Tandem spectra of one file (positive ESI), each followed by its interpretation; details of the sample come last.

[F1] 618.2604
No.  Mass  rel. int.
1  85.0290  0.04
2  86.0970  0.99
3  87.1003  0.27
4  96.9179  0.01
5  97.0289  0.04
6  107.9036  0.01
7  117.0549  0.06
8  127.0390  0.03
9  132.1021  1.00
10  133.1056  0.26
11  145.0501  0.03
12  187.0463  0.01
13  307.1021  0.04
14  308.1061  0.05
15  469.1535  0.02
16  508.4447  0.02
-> Fragment formulas: 132.1021 C6H14NO2+, 86.0970 C5H12N+. The ion is C24H44NO17+. Likely class: Organooxygen compounds. Estimated probability 0.97. It comes off at 2.1 min.

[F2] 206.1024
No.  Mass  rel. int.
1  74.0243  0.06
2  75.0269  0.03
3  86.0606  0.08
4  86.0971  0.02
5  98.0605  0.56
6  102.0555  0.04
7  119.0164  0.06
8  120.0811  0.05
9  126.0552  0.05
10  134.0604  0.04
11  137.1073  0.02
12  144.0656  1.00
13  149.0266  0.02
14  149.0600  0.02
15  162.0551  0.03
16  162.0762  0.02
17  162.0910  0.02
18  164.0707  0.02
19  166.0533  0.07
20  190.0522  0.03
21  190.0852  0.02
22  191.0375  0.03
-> Peaks explained: 144.0656 C6H10NO3+, 126.0552 C6H8NO2+, 98.0605 C5H8NO+, 86.0606 C4H8NO+, 74.0243 C2H4NO2+. Ion C8H16NO5+, likely [M+H]+ of C8H15NO5; structure open. Likely class: Carboxylic acids and derivatives. Estimated probability 0.95. It comes off at 2.1 min.

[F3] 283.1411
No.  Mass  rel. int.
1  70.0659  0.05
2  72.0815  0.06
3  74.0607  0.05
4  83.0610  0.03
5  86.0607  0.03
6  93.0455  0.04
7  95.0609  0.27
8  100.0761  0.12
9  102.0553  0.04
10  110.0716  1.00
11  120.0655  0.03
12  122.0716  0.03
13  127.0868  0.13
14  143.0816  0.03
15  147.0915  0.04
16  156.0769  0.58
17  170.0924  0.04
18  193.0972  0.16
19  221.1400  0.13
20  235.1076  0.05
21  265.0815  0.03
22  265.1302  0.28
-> Main product ions: 265.1302 C12H17N4O3+, 156.0769 C6H10N3O2+, 110.0716 C5H8N3+, 95.0609 C5H7N2+. Ion C12H19N4O4+, likely [M+H]+ of C12H18N4O4; structure open. Likely class: Carboxylic acids and derivatives. Estimated probability 0.94. It comes off at 2.1 min.

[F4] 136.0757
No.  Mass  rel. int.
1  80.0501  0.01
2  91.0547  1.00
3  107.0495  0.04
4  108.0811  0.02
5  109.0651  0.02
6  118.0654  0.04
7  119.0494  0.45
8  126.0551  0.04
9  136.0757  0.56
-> Fragments: 119.0494 C8H7O+, 118.0654 C8H8N+, 91.0547 C7H7+. The ion is C8H10NO+. May be an in-source fragment. Estimated probability 1.00. It comes off at 2.2 min.

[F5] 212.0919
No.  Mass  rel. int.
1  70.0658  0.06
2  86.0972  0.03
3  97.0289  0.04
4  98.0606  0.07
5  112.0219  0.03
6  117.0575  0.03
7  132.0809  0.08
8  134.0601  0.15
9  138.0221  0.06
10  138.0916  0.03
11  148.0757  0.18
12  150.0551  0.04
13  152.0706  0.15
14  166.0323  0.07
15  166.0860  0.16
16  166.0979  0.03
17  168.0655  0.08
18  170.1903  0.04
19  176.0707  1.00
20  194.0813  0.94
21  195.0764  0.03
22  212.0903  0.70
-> Main product ions: 194.0813 C10H12NO3+, 176.0707 C10H10NO2+, 148.0757 C9H10NO+. Level 3: C10H13NO4 | [M+H]+ | CC(O)CNc1c(O)cccc1C(=O)O or isomer. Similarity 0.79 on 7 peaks. It comes off at 2.2 min.

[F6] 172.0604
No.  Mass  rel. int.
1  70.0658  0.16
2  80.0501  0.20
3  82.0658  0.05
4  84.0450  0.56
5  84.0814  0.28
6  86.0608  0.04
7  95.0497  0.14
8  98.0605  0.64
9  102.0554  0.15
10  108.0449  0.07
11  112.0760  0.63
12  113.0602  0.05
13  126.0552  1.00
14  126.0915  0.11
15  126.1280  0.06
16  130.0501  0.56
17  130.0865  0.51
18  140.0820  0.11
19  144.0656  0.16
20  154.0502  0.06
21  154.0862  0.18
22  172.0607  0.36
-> Assigned ions: 130.0501 C5H8NO3+, 126.0552 C6H8NO2+, 98.0605 C5H8NO+, 84.0814 C5H10N+, 84.0450 C4H6NO+, 80.0501 C5H6N+. The ion is C7H10NO4+. Estimated probability 1.00. It comes off at 2.2 min.
Possible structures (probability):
7% N-acetyl-dl-glutamic acid, CC(=O)NC(CCC(=O)O)C(=O)O as [M+H-H2O]+
6% CC(=O)C(=O)NC(C(=O)O)C(C)O as [M+H-H2O]+ (in silico)
6% 2-(ethynylamino)pentanedioic acid, C#CNC(CCC(=O)O)C(=O)O as [M+H]+
4% 1-oxaldehydoylpyrrolidine-2-carboxylic acid, O=CC(=O)N1CCCC1C(=O)O as [M+H]+
77% other

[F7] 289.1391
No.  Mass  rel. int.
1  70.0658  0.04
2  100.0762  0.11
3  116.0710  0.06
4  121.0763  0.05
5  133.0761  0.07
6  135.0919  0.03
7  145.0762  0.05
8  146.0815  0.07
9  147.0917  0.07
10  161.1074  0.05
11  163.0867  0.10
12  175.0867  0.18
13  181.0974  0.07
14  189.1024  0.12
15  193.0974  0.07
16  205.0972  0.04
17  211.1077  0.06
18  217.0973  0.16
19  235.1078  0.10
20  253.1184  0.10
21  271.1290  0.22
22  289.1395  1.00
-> Fragments: 271.1290 C12H19N2O5+, 217.0973 C12H13N2O2+, 175.0867 C10H11N2O+. Ion C12H21N2O6+, likely [M+H]+ of C12H20N2O6; structure open. Likely class: Diazines. Estimated probability 0.98. It comes off at 2.2 min.
Possible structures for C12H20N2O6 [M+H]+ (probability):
9% 4-[6-(2,3,4-trihydroxybutyl)pyrazin-2-yl]butane-1,2,3-triol, OCC(O)C(O)Cc1cncc(CC(O)C(O)CO)n1
6% 4-[5-(2,3,4-trihydroxybutyl)pyrazin-2-yl]butane-1,2,3-triol, OCC(O)C(O)Cc1cnc(CC(O)C(O)CO)cn1 (in silico)
85% other

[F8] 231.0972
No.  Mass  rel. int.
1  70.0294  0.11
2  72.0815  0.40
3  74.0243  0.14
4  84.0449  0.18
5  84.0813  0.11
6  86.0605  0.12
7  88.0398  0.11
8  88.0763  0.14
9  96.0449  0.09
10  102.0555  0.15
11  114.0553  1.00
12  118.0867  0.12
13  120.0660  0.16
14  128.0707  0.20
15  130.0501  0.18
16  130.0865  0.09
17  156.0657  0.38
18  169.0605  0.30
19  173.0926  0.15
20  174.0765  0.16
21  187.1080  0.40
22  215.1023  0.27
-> Assigned ions: 187.1080 C8H15N2O3+, 156.0657 C7H10NO3+, 114.0553 C5H8NO2+, 72.0815 C4H10N+. Ion C9H15N2O5+, likely [M+H]+ of C9H14N2O5; structure open. Estimated probability 0.90. It comes off at 2.3 min.

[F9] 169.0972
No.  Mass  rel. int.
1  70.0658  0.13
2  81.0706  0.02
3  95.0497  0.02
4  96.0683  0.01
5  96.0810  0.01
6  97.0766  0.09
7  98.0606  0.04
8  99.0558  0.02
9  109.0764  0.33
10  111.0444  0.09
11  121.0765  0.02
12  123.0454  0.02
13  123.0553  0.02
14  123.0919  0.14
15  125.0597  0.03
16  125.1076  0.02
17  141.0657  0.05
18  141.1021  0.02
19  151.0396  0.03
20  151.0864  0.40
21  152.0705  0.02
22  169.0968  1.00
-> Ion C8H13N2O2+, likely [M+H]+ of C8H12N2O2; structure open. Estimated probability 0.79. It comes off at 2.3 min.

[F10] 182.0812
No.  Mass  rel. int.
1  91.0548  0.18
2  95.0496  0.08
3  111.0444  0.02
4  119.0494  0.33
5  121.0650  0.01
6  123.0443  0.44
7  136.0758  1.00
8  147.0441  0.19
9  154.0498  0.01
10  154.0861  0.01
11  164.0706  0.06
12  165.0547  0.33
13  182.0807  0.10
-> Fragment formulas: 165.0547 C9H9O3+, 147.0441 C9H7O2+, 136.0758 C8H10NO+, 123.0443 C7H7O2+, 119.0494 C8H7O+, 91.0548 C7H7+. The ion is C9H12NO3+. Likely class: Carboxylic acids and derivatives. Estimated probability 1.00. It comes off at 2.3 min.

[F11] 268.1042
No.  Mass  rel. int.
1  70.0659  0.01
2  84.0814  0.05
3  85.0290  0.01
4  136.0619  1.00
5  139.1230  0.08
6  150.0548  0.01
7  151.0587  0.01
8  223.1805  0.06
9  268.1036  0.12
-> Peaks explained: 136.0619 C5H6N5+, 84.0814 C5H10N+. Ion C10H14N5O4+, likely [M+H]+ of C10H13N5O4; structure open. Estimated probability 0.96. It comes off at 2.3 min.
Possible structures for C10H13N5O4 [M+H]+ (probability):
30% Adenosine, Nc1ncnc2c1ncn2C1OC(CO)C(O)C1O
70% other

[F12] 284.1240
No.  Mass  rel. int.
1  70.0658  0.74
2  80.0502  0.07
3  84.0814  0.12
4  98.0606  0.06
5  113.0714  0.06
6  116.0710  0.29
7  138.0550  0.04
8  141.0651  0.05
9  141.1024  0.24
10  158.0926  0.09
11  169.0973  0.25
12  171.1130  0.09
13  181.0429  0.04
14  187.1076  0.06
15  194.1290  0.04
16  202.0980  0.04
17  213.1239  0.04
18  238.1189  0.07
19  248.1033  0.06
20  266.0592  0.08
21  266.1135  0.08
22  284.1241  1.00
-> Assigned ions: 171.1130 C8H15N2O2+, 169.0973 C8H13N2O2+, 141.1024 C7H13N2O+, 116.0710 C5H10NO2+, 84.0814 C5H10N+, 70.0658 C4H8N+. Best ion formula, uncertain: C12H18N3O5+. Estimated probability 0.80. It comes off at 2.4 min.

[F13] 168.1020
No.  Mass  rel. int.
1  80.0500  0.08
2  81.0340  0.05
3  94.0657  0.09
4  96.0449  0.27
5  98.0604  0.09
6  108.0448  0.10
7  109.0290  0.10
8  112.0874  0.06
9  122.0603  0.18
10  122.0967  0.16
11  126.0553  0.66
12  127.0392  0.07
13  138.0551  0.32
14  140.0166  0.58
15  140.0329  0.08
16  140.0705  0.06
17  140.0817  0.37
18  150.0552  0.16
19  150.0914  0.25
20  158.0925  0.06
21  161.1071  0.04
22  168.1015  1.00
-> Fragments: 150.0914 C9H12NO+, 138.0551 C7H8NO2+, 126.0553 C6H8NO2+, 96.0449 C5H6NO+. The ion is C9H14NO2+. Estimated probability 0.99. It comes off at 2.4 min.

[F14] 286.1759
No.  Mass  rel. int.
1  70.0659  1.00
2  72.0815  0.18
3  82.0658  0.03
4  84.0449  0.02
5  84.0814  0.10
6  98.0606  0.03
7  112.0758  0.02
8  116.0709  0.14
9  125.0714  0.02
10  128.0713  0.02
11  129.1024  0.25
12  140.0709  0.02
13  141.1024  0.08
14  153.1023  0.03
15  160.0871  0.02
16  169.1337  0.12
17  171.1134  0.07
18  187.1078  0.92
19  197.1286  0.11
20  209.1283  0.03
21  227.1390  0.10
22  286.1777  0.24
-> Ion C13H24N3O4+, likely [M+H]+ of C13H23N3O4; structure open. Estimated probability 0.97. It comes off at 2.4 min.

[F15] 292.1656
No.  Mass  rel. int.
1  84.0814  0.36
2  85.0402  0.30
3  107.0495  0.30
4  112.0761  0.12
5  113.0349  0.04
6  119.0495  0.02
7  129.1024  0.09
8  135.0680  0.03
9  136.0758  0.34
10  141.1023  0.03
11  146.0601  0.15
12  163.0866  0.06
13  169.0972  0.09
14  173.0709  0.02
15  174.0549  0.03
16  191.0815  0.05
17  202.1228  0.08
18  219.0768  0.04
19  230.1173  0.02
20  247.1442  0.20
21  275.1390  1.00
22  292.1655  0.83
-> Main product ions: 275.1390 C15H19N2O3+, 136.0758 C8H10NO+, 107.0495 C7H7O+, 84.0814 C5H10N+. The ion is C15H22N3O3+. Likely class: Carboxylic acids and derivatives. Estimated probability 0.99. It comes off at 2.5 min.

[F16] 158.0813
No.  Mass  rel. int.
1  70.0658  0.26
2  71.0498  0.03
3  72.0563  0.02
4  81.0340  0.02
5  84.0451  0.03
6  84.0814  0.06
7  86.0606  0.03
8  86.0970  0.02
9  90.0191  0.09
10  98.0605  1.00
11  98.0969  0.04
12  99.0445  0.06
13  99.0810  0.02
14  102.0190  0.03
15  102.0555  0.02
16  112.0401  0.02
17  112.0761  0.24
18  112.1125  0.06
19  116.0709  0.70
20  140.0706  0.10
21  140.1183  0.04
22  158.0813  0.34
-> Fragment formulas: 116.0709 C5H10NO2+, 112.0761 C6H10NO+, 98.0605 C5H8NO+, 70.0658 C4H8N+. Level 3: related to the [M+H]+ ion of N-acetyl-dl-glutamic acid, CC(=O)NC(CCC(=O)O)C(=O)O, with -O2 (-31.9898 Da). (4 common, 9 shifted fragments) Formula C7H11NO3, [M+H]+. Reads as two oxygens fewer. The formula is firmer than the structure. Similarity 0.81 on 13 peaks. It comes off at 2.5 min.

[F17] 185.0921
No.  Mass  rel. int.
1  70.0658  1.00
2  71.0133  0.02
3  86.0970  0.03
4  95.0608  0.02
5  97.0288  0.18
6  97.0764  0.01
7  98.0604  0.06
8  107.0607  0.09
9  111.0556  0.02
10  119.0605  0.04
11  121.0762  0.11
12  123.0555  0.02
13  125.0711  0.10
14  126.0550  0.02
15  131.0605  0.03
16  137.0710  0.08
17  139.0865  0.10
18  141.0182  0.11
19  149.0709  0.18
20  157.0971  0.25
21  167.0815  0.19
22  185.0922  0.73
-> Peaks explained: 167.0815 C8H11N2O2+, 157.0971 C7H13N2O2+, 97.0288 C5H5O2+, 70.0658 C4H8N+. The ion is C8H13N2O3+. Estimated probability 1.00. It comes off at 2.5 min.

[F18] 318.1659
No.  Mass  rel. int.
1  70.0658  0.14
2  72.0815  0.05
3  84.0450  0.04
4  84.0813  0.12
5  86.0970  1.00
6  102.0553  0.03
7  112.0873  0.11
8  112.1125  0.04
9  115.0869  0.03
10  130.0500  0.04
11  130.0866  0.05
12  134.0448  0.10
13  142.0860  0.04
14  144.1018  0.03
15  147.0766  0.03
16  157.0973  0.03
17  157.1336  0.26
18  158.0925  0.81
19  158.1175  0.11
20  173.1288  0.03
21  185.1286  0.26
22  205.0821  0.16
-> Assigned ions: 158.0925 C6H12N3O2+, 86.0970 C5H12N+. Ion C13H24N3O6+, likely [M+H]+ of C13H23N3O6; structure open. Estimated probability 0.95. It comes off at 2.6 min.

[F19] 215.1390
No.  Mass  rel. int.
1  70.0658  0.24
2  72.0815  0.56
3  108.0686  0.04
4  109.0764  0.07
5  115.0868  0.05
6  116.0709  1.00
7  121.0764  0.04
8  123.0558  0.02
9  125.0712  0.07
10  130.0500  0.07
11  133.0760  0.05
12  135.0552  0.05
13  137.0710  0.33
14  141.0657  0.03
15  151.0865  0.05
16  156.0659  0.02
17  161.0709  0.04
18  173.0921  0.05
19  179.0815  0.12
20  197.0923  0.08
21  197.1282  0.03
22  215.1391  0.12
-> Ion C10H19N2O3+, likely [M+H]+ of C10H18N2O3; structure open. Likely class: Carboxylic acids and derivatives. Estimated probability 0.98. It comes off at 2.6 min.

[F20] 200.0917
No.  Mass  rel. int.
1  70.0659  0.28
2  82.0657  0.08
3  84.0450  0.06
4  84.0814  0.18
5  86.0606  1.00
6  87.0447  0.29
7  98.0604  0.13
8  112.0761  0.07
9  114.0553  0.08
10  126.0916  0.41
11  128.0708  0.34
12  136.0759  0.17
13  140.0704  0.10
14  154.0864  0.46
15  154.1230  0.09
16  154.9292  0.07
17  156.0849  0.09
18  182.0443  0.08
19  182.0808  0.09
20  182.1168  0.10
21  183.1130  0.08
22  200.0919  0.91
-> Fragment formulas: 154.0864 C8H12NO2+, 126.0916 C7H12NO+, 86.0606 C4H8NO+. The ion is C9H14NO4+. Estimated probability 1.00. It comes off at 2.6 min.

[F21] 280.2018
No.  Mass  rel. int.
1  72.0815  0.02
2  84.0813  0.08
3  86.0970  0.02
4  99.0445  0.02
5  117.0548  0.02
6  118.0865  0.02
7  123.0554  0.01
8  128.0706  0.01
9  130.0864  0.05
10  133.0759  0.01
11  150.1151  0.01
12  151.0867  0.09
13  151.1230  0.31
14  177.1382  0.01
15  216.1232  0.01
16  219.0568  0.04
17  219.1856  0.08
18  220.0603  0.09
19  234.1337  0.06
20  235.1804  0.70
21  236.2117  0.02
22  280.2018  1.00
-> Main product ions: 235.1804 C14H23N2O+, 219.1856 C14H23N2+, 151.1230 C9H15N2+, 151.0867 C8H11N2O+. The ion is C15H26N3O2+. Likely class: Carboxylic acids and derivatives. Estimated probability 0.99. It comes off at 2.7 min.

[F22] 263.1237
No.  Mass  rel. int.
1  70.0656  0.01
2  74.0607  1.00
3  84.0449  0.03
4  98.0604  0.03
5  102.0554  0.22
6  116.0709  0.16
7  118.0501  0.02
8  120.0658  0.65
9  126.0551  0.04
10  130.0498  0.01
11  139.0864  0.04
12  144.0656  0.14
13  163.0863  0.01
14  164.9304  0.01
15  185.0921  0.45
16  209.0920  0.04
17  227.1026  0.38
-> Assigned ions: 227.1026 C10H15N2O4+, 185.0921 C8H13N2O3+, 120.0658 C4H10NO3+, 116.0709 C5H10NO2+, 102.0554 C4H8NO2+, 74.0607 C3H8NO+. Ion C10H19N2O6+, likely [M+H]+ of C10H18N2O6; structure open. Estimated probability 1.00. It comes off at 2.7 min.
Possible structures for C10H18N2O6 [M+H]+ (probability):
11% CC(=O)NC(C(=O)NC(C(=O)O)C(C)O)C(C)O (in silico)
89% other

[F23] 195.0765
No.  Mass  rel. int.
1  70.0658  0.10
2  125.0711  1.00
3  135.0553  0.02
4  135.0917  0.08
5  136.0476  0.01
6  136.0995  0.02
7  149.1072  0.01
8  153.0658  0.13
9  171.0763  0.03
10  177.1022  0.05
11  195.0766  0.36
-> Assigned ions: 153.0658 C7H9N2O2+, 125.0711 C6H9N2O+, 70.0658 C4H8N+. The ion is C9H11N2O3+. Estimated probability 1.00. It comes off at 2.7 min.

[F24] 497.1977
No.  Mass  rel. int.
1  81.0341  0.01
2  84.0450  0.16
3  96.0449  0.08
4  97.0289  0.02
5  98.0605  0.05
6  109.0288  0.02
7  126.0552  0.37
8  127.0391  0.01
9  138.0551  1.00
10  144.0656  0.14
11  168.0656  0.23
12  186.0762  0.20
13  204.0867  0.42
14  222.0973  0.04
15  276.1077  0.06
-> Main product ions: 204.0867 C8H14NO5+, 168.0656 C8H10NO3+, 138.0551 C7H8NO2+, 126.0552 C6H8NO2+. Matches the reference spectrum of (NAG)(NAM)-None. Formula C19H32N2O13, ion [M+H]+, structure CC(=O)NC1C(OC2C(CO)OC(O)C(NC(C)=O)C2OC(C)C(=O)O)OC(CO)C(O)C1O. (Organic oxygen compounds / Organooxygen compounds). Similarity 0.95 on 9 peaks. It comes off at 2.7 min.

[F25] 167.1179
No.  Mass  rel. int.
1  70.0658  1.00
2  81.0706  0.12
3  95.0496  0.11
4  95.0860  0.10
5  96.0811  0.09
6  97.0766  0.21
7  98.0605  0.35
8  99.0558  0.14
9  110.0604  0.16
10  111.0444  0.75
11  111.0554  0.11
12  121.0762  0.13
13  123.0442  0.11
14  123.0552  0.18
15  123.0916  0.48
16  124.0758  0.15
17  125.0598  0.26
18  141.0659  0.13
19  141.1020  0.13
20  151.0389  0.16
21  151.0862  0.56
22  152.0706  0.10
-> Fragments: 151.0862 C8H11N2O+, 123.0916 C7H11N2+, 98.0605 C5H8NO+, 70.0658 C4H8N+. The ion is C9H15N2O+. Estimated probability 0.99. It comes off at 2.7 min.

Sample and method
Organism or sample type: Streptomyces cattleya
MS platform: Q Exactive
Extract: PBS
Genotype: wild type
Medium: R5A
Dataset: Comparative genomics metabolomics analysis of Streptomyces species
